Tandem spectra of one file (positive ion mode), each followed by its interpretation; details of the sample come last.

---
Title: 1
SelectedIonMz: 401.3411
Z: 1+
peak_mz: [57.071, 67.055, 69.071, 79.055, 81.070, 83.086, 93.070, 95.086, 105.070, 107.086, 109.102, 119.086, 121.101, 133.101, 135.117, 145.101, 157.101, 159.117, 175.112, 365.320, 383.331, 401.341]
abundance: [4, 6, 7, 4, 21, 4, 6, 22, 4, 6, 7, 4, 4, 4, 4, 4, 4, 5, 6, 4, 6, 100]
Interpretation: Ion formula C27H45O2+; adduct and structure open. Likely class: Steroids and steroid derivatives. Estimated probability 1.00. Observed at 544 s.
Peak assignments: 57.071 = C4H9+; 67.055 = C5H7+; 69.071 = C5H9+; 79.055 = C6H7+; 81.070 = C6H9+; 83.086 = C6H11+; 93.070 = C7H9+; 95.086 = C7H11+; 105.070 = C8H9+; 107.086 = C8H11+; 109.102 = C8H13+; 119.086 = C9H11+; 121.101 = C9H13+; 133.101 = C10H13+; 135.117 = C10H15+; 145.101 = C11H13+; 157.101 = C12H13+; 159.117 = C12H15+; 175.112 = C12H15O+; 365.320 = C27H41+ (loss of 2 H2O); 383.331 = C27H43O+ (loss of H2O); 401.341 = C27H45O2+ precursor

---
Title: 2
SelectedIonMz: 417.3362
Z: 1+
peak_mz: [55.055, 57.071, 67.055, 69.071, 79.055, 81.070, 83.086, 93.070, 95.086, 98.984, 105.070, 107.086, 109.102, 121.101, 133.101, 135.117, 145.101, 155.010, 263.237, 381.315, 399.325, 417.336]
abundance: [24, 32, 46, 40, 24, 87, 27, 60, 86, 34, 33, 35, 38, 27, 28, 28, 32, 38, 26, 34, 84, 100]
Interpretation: Ion formula C27H45O3+; adduct and structure open. Estimated probability 1.00. Observed at 483 s.
Peak assignments: 55.055 = C4H7+; 57.071 = C4H9+; 67.055 = C5H7+; 69.071 = C5H9+; 79.055 = C6H7+; 81.070 = C6H9+; 83.086 = C6H11+; 93.070 = C7H9+; 95.086 = C7H11+; 105.070 = C8H9+; 107.086 = C8H11+; 109.102 = C8H13+; 121.101 = C9H13+; 133.101 = C10H13+; 135.117 = C10H15+; 145.101 = C11H13+; 263.237 = C18H31O+; 381.315 = C27H41O+ (loss of 2 H2O); 399.325 = C27H43O2+ (loss of H2O); 417.336 = C27H45O3+ precursor

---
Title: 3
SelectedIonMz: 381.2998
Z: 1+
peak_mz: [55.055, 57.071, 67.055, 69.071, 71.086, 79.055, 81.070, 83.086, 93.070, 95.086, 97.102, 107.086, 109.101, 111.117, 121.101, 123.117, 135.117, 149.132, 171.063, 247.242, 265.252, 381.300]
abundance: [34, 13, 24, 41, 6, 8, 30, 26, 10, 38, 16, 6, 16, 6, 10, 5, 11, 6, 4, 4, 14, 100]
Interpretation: Ion formula C23H41O4+; adduct and structure open. Likely class: Glycerolipids. Estimated probability 1.00. Observed at 497 s.
Peak assignments: 55.055 = C4H7+; 57.071 = C4H9+; 67.055 = C5H7+; 69.071 = C5H9+; 71.086 = C5H11+; 79.055 = C6H7+; 81.070 = C6H9+; 83.086 = C6H11+; 93.070 = C7H9+; 95.086 = C7H11+; 97.102 = C7H13+; 107.086 = C8H11+; 109.101 = C8H13+; 111.117 = C8H15+; 121.101 = C9H13+; 123.117 = C9H15+; 135.117 = C10H15+; 149.132 = C11H17+; 247.242 = C18H31+; 381.300 = C23H41O4+ precursor

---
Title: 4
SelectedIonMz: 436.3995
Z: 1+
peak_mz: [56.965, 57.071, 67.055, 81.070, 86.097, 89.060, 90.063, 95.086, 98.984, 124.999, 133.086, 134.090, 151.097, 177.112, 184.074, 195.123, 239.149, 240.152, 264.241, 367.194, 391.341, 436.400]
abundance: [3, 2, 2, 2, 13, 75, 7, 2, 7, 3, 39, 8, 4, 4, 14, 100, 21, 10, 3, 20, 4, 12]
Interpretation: Likely formula C24H50O5 ([M+NH4]+, ion C24H54NO5+). Likely class: Organooxygen compounds. Estimated probability 0.91. Observed at 487 s.
Candidates for C24H50O5 [M+NH4]+, with the chance of each: 2-[2-[2-(2-hexadecoxyethoxy)ethoxy]ethoxy]ethanol, CCCCCCCCCCCCCCCCOCCOCCOCCOCCO, p=0.51; other, p=0.49
Peak assignments: 195.123 = C8H19O5+; 436.400 = C24H54NO5+ precursor

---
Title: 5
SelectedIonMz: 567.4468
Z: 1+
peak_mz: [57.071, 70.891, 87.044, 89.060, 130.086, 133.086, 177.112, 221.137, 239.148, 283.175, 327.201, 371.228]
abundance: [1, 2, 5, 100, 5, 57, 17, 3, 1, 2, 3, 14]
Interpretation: Likely formula C30H62O9 ([M+H]+, ion C30H63O9+). Estimated probability 0.99. Observed at 480 s.
Candidates for C30H62O9 [M+H]+, with the chance of each: CCCCCCCCCCCCCCOCCOCCOCCOCCOCCOCCOCCOCCO, p=0.30; other, p=0.70
Peak assignments: 87.044 = C4H7O2+; 89.060 = C4H9O2+; 133.086 = C6H13O3+; 177.112 = C8H17O4+; 371.228 = C16H35O9+

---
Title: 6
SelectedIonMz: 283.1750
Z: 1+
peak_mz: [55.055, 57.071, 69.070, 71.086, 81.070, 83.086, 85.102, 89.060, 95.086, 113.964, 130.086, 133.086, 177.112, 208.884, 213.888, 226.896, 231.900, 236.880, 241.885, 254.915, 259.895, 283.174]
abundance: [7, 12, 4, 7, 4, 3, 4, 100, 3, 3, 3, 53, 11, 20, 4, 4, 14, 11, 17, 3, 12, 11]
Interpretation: Ion formula C12H27O7+; adduct and structure open. Possibly formed in the source. Estimated probability 0.99. Observed at 468 s.
Peak assignments: 55.055 = C4H7+; 57.071 = C4H9+; 69.070 = C5H9+; 71.086 = C5H11+; 81.070 = C6H9+; 85.102 = C6H13+; 89.060 = C4H9O2+; 133.086 = C6H13O3+; 177.112 = C8H17O4+; 283.174 = C12H27O7+ precursor

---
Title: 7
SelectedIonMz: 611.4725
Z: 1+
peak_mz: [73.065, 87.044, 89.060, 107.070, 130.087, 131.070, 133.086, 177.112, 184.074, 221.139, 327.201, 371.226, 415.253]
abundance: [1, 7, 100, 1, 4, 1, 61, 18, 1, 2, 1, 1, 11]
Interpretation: Likely formula C32H66O10 ([M+H]+, ion C32H67O10+). Likely class: Organooxygen compounds. Estimated probability 0.94. Observed at 480 s.
Candidates for C32H66O10 [M+H]+, with the chance of each: CCCCCCCCCCCCCCOCCOCCOCCOCCOCCOCCOCCOCCOCCO, p=0.28; other, p=0.72
Peak assignments: 87.044 = C4H7O2+; 89.060 = C4H9O2+; 133.086 = C6H13O3+; 177.112 = C8H17O4+

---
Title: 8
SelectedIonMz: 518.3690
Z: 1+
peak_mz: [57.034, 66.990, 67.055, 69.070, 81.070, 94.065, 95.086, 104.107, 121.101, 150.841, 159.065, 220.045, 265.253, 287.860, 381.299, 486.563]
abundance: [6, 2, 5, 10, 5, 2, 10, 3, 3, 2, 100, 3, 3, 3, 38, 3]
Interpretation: Likely formula C27H48O8 ([M+NH4]+, ion C27H52NO8+). Estimated probability 0.97. Observed at 537 s.
Candidates for C27H48O8 [M+NH4]+, with the chance of each: 2,3-diacetyloxypropyl 12-acetyloxyoctadecanoate, CCCCCCC(CCCCCCCCCCC(=O)OCC(COC(C)=O)OC(C)=O)OC(C)=O, p=0.45; 1,3-diacetyloxypropan-2-yl 12-acetyloxyoctadecanoate, CCCCCCC(CCCCCCCCCCC(=O)OC(COC(C)=O)COC(C)=O)OC(C)=O, p=0.07; CCCCCCCC(CCCCCCCCCC(=O)OCC(COC(C)=O)OC(C)=O)OC(C)=O, p=0.06; 2,3-diacetyloxypropyl 9-acetyloxyoctadecanoate, CCCCCCCCCC(CCCCCCCC(=O)OCC(COC(C)=O)OC(C)=O)OC(C)=O, p=0.04; 1,3-diacetyloxypropan-2-yl 10-acetyloxyoctadecanoate, CCCCCCCCC(CCCCCCCCC(=O)OC(COC(C)=O)COC(C)=O)OC(C)=O, p=0.03; other, p=0.35
Peak assignments: 57.034 = C3H5O+; 67.055 = C5H7+; 69.070 = C5H9+; 81.070 = C6H9+; 95.086 = C7H11+; 159.065 = C7H11O4+

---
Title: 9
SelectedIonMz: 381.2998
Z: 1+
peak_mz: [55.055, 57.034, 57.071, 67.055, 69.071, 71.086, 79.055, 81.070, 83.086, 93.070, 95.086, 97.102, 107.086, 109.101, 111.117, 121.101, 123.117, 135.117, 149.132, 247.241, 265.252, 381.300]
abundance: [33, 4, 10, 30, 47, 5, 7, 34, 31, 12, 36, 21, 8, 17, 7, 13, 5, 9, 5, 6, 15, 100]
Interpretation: Ion formula C23H41O4+; adduct and structure open. Estimated probability 1.00. Observed at 528 s.
Peak assignments: 55.055 = C4H7+; 57.034 = C3H5O+; 57.071 = C4H9+; 67.055 = C5H7+; 69.071 = C5H9+; 71.086 = C5H11+; 79.055 = C6H7+; 81.070 = C6H9+; 83.086 = C6H11+; 93.070 = C7H9+; 95.086 = C7H11+; 97.102 = C7H13+; 107.086 = C8H11+; 109.101 = C8H13+; 111.117 = C8H15+; 121.101 = C9H13+; 123.117 = C9H15+; 135.117 = C10H15+; 149.132 = C11H17+; 265.252 = C18H33O+; 381.300 = C23H41O4+ precursor

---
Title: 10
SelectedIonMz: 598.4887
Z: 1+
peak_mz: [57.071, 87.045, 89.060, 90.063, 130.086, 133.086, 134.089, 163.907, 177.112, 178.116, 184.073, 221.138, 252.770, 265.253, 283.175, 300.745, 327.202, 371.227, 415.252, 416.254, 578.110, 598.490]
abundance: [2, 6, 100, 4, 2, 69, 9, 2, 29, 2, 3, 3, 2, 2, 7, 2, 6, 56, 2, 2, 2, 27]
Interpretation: Likely formula C31H64O9 ([M+NH4]+, ion C31H68NO9+). Estimated probability 0.93. Observed at 464 s.
Candidates for C31H64O9 [M+NH4]+, with the chance of each: CCCCCCCCCCCCCCCOCCOCCOCCOCCOCCOCCOCCOCCO, p=0.26; CCCCCCCCCCCCCC(C)OCCOCCOCCOCCOCCOCCOCCOCCO (in silico), p=0.05; CC(C)CCCC(C)CCCC(C)CCOCCOCCOCCOCCOCCOCCOCCOCCO, p=0.04; other, p=0.65
Peak assignments: 87.045 = C4H7O2+; 327.202 = C14H31O8+; 371.227 = C16H35O9+; 598.490 = C31H68NO9+ precursor

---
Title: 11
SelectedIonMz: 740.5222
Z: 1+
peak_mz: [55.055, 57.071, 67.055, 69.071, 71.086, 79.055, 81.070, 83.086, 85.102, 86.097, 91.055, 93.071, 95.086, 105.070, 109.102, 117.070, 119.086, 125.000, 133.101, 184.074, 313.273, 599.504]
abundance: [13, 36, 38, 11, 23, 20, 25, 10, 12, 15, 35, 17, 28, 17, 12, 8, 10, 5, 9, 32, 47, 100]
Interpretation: Ion formula C41H75NO8P+; adduct and structure open. Likely class: Glycerophospholipids. Estimated probability 1.00. Observed at 526 s.
Peak assignments: 55.055 = C4H7+; 57.071 = C4H9+; 67.055 = C5H7+; 69.071 = C5H9+; 71.086 = C5H11+; 79.055 = C6H7+; 81.070 = C6H9+; 83.086 = C6H11+; 85.102 = C6H13+; 86.097 = C5H12N+; 91.055 = C7H7+; 93.071 = C7H9+; 95.086 = C7H11+; 105.070 = C8H9+; 109.102 = C8H13+; 117.070 = C9H9+; 119.086 = C9H11+; 125.000 = C2H6O4P+; 133.101 = C10H13+; 184.074 = C5H15NO4P+; 599.504 = C39H67O4+

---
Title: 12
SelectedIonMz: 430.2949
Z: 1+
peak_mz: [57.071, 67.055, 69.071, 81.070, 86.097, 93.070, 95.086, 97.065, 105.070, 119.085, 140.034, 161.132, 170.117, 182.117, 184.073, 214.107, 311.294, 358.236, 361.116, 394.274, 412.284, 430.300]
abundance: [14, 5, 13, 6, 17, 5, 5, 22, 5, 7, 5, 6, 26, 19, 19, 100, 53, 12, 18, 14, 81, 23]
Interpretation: C26H39NO4, [M+H]+: CCC(C)c1c(O)c(C(=O)C2C3C(C)CC(C)CC3C=CC2C2(C)OC2C)c(O)n1C or an isomer (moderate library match). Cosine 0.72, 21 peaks. Observed at 512 s.
Peak assignments: 57.071 = C4H9+; 69.071 = C5H9+; 81.070 = C6H9+; 95.086 = C7H11+; 97.065 = C6H9O+; 105.070 = C8H9+; 119.085 = C9H11+; 140.034 = C6H6NO3+; 161.132 = C12H17+; 170.117 = C9H16NO2+; 182.117 = C10H16NO2+; 214.107 = C10H16NO4+; 394.274 = C26H36NO2+ (loss of 2 H2O); 412.284 = C26H38NO3+ (loss of H2O); 430.300 = C26H40NO4+ precursor

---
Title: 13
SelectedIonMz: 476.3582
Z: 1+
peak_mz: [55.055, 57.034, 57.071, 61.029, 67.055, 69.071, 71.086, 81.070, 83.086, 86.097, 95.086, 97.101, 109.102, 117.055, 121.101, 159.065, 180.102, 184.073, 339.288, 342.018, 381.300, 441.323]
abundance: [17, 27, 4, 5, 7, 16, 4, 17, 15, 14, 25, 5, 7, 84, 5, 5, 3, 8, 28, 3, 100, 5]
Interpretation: Likely formula C25H46O7 ([M+NH4]+, ion C25H50NO7+). Estimated probability 0.96. Observed at 498 s.
Candidates for C25H46O7 [M+NH4]+, with the chance of each: CCCCCCCCCCCCCCCC(CC(=O)OC(CO)COC(C)=O)OC(C)=O, p=0.09; other, p=0.91
Peak assignments: 55.055 = C4H7+; 57.034 = C3H5O+; 57.071 = C4H9+; 61.029 = C2H5O2+; 67.055 = C5H7+; 69.071 = C5H9+; 81.070 = C6H9+; 83.086 = C6H11+; 95.086 = C7H11+; 97.101 = C7H13+; 109.102 = C8H13+; 117.055 = C5H9O3+; 121.101 = C9H13+; 159.065 = C7H11O4+; 381.300 = C23H41O4+ (loss of C2H9NO3); 441.323 = C25H45O6+ (loss of H2O + NH3)

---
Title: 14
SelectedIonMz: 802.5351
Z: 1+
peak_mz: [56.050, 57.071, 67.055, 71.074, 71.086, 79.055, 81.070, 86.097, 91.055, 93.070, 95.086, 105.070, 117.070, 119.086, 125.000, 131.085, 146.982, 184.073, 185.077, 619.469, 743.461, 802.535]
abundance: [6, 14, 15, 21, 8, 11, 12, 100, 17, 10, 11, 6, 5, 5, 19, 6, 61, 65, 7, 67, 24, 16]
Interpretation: Ion formula C44H78NNaO8P+; adduct and structure open. Likely class: Glycerophospholipids. Estimated probability 0.97. Observed at 540 s.
Peak assignments: 56.050 = C3H6N+; 57.071 = C4H9+; 67.055 = C5H7+; 71.086 = C5H11+; 79.055 = C6H7+; 81.070 = C6H9+; 86.097 = C5H12N+; 91.055 = C7H7+; 93.070 = C7H9+; 95.086 = C7H11+; 105.070 = C8H9+; 117.070 = C9H9+; 119.086 = C9H11+; 131.085 = C10H11+; 146.982 = C2H5NaO4P+; 743.461 = C41H69NaO8P+ (loss of C3H9N); 802.535 = C44H78NNaO8P+ precursor

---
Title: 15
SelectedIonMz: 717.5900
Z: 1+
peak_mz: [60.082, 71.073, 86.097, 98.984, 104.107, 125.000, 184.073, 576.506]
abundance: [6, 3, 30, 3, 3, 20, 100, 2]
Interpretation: [M+H]+ of SM 35:1;O2, C40H81N2O6P (rule-based lipid annotation). Only the total of carbons and double bonds is known. Observed at 521 s.
Peak assignments: 60.082 = C3H10N+; 86.097 = C5H12N+; 125.000 = C2H6O4P+; 184.073 = C5H15NO4P+

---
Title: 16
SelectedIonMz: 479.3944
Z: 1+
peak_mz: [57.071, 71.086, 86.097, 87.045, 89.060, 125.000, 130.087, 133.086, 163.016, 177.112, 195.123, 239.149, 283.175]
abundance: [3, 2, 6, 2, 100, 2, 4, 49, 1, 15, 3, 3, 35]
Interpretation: Likely formula C26H54O7 ([M+H]+, ion C26H55O7+). Likely class: Organooxygen compounds. Estimated probability 0.98. Observed at 482 s.
Candidates for C26H54O7 [M+H]+, with the chance of each: 3,6,9,12,15,18-Hexaoxadotriacontan-1-ol, CCCCCCCCCCCCCCOCCOCCOCCOCCOCCOCCO, p=0.29; CCCCCCCCCCCCC(C)OCCOCCOCCOCCOCCOCCO (in silico), p=0.05; other, p=0.66
Peak assignments: 283.175 = C12H27O7+

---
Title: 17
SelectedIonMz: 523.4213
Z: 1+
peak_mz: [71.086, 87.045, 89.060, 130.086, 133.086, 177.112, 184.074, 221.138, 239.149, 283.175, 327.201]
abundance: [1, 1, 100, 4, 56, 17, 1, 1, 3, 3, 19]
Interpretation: Likely formula C28H58O8 ([M+H]+, ion C28H59O8+). Estimated probability 0.96. Observed at 481 s.
Candidates for C28H58O8 [M+H]+, with the chance of each: CCCCCCCCCCCCCCOCCOCCOCCOCCOCCOCCOCCO, p=0.40; CCCCCCCCCCCCC(C)OCCOCCOCCOCCOCCOCCOCCO (in silico), p=0.04; other, p=0.56
Peak assignments: 327.201 = C14H31O8+

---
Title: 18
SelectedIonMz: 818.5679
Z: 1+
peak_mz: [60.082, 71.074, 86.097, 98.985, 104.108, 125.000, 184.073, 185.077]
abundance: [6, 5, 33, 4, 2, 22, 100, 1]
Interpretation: Ion formula C47H81NO8P+; adduct and structure open. Likely class: Glycerophospholipids. Estimated probability 0.94. Observed at 539 s.
Peak assignments: 60.082 = C3H10N+; 86.097 = C5H12N+; 125.000 = C2H6O4P+; 184.073 = C5H15NO4P+

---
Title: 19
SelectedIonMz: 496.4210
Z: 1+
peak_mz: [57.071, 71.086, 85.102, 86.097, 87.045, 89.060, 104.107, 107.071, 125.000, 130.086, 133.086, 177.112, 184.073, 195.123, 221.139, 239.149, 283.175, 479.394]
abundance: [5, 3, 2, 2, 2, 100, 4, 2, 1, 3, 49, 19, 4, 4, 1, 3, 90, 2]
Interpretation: Likely formula C26H54O7 ([M+NH4]+, ion C26H58NO7+). Likely class: Organooxygen compounds. Estimated probability 0.91. Observed at 490 s.
Candidates for C26H54O7 [M+NH4]+, with the chance of each: 3,6,9,12,15,18-Hexaoxadotriacontan-1-ol, CCCCCCCCCCCCCCOCCOCCOCCOCCOCCOCCO, p=0.30; CCCCCCCCCCCCC(C)OCCOCCOCCOCCOCCOCCO (in silico), p=0.07; other, p=0.63
Peak assignments: 57.071 = C4H9+; 283.175 = C12H27O7+

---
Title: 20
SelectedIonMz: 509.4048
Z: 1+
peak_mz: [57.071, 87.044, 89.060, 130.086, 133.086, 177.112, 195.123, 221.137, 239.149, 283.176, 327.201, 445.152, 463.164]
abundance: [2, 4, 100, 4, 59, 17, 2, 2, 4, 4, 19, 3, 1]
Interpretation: Likely formula C27H56O8 ([M+H]+, ion C27H57O8+). Likely class: Organooxygen compounds. Estimated probability 0.97. Observed at 464 s.
Candidates for C27H56O8 [M+H]+, with the chance of each: CCCCCCCCCCCCCOCCOCCOCCOCCOCCOCCOCCO, p=0.17; CCCCCCCCCCCC(C)OCCOCCOCCOCCOCCOCCOCCO (in silico), p=0.08; CC(C)CCCCCCCCCCOCCOCCOCCOCCOCCOCCOCCO, p=0.04; other, p=0.71
Peak assignments: 87.044 = C4H7O2+; 327.201 = C14H31O8+

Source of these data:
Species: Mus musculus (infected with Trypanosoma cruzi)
Instrument: Q Exactive
Sample metadata: method: polar C18, positive mode, Q Exactive; material: blood plasma; extract: methanol (100%); treatment: vehicle; latitude and longitude as deposited: 35.19 N, 97.44 W; health: acute Chagas disease
Project: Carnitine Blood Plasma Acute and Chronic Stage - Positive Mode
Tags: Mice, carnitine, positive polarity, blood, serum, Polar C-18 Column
